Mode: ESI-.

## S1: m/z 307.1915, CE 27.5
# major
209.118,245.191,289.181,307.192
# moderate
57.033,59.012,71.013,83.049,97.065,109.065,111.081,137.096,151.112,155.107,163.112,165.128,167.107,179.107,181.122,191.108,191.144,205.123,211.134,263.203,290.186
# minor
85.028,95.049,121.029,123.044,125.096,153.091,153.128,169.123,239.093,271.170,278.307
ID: Main product ions: 289.181 C18H25O3-, 245.191 C17H25O-, 209.118 C12H17O3-, 165.128 C11H17O-. Ion formula C18H27O4-; adduct and structure open. Confidence 1.00.

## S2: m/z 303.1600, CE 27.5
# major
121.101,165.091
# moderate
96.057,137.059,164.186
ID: Fragment formulas: 165.091 C10H13O2-, 121.101 C9H13-. Ion formula C18H23O4-; adduct and structure open. Confidence 0.93.

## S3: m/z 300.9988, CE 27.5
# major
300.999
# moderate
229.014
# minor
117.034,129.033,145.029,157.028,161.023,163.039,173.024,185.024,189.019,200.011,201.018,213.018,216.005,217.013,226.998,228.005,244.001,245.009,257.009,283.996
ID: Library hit: Ellagic acid; C14H6O8; [M-H]-; Oc1cc2c(=O)oc3c(O)c(O)cc4c(=O)oc(c1O)c2c34. Class: Phenylpropanoids and polyketides / Tannins. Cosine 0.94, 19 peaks.

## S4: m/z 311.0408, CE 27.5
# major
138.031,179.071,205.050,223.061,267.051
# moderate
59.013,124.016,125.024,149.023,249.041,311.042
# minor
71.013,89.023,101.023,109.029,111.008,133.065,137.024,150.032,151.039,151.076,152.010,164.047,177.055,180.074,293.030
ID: Main product ions: 267.051 C12H11O7-, 205.050 C11H9O4-, 179.071 C10H11O3-. C13H11O9-; most likely C13H12O9 as [M-H]-. No structure assigned. Confidence 1.00.

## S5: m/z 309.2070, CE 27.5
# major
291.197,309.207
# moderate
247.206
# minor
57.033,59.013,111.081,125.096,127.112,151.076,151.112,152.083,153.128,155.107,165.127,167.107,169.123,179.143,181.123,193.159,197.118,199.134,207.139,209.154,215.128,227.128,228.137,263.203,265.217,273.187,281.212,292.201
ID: Peaks explained: 291.197 C18H27O3-, 273.187 C18H25O2-, 247.206 C17H27O-. Ion formula C18H29O4-; adduct and structure open. Class: Fatty Acyls. Confidence 1.00.

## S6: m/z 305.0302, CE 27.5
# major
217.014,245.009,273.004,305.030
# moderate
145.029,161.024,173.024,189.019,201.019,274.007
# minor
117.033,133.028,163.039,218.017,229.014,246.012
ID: Ion formula C14H9O8-; adduct and structure open. Confidence 1.00.

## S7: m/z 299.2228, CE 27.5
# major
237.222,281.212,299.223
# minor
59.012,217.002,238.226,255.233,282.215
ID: Peaks explained: 281.212 C17H29O3-, 237.222 C16H29O-. C17H31O4-; most likely C17H32O4 as [M-H]-. No structure assigned. Class: Fatty Acyls. Confidence 0.99.
Structure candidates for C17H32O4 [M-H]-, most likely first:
Heptadecanedioic acid, O=C(O)CCCCCCCCCCCCCCCC(=O)O: 0.48
something else: 0.52

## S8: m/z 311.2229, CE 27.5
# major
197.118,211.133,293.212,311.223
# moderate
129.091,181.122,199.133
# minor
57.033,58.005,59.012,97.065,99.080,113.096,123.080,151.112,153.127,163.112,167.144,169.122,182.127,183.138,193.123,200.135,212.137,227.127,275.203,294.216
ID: Assigned ions: 293.212 C18H29O3-, 211.133 C12H19O3-. Ion formula C18H31O4-; adduct and structure open. Confidence 1.00.

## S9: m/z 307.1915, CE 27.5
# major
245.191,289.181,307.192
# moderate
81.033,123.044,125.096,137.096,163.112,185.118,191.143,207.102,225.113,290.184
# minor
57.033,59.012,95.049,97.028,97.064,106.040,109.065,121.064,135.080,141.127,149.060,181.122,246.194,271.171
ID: Main product ions: 289.181 C18H25O3-, 245.191 C17H25O-, 185.118 C10H17O3-. Ion formula C18H27O4-; adduct and structure open. Confidence 1.00.

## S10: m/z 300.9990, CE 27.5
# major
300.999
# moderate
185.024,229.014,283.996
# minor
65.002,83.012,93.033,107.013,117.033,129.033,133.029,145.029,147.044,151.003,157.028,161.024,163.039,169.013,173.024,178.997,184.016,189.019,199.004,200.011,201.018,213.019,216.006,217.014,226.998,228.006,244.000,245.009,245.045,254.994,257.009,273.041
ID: [M-H]- of Ellagic acid (C14H6O8); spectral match. O=c1oc2c(O)c(O)cc3c(=O)oc4c(O)c(O)cc1c4c23 The isomer O=c1c(O)cc2c(O)oc3c(=O)c(O)cc4c(O)oc1c2c43 fits about as well. Compound class: Phenylpropanoids and polyketides > Tannins. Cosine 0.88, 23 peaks.

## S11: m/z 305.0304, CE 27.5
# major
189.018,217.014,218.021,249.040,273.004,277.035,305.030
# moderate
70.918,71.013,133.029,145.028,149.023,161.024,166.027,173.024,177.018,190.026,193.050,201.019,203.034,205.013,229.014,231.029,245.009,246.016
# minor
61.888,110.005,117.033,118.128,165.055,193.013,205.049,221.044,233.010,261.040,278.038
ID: Peaks explained: 277.035 C13H9O7-, 249.040 C12H9O6-, 231.029 C12H7O5-, 161.024 C9H5O3-. Ion formula C14H9O8-; adduct and structure open. Confidence 1.00.

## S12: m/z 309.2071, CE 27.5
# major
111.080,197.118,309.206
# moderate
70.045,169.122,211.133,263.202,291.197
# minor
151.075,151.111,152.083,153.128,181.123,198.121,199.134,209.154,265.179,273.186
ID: Assigned ions: 291.197 C18H27O3-, 263.202 C17H27O2-, 211.133 C12H19O3-, 197.118 C11H17O3-. Ion formula C18H29O4-; adduct and structure open. Confidence 1.00.

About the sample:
Source given for the study: Triadica sebifera
Instrument: Q Exactive
Data set: Reference metabolome of Triadica sebifera, several tissues, redundant spectra removed
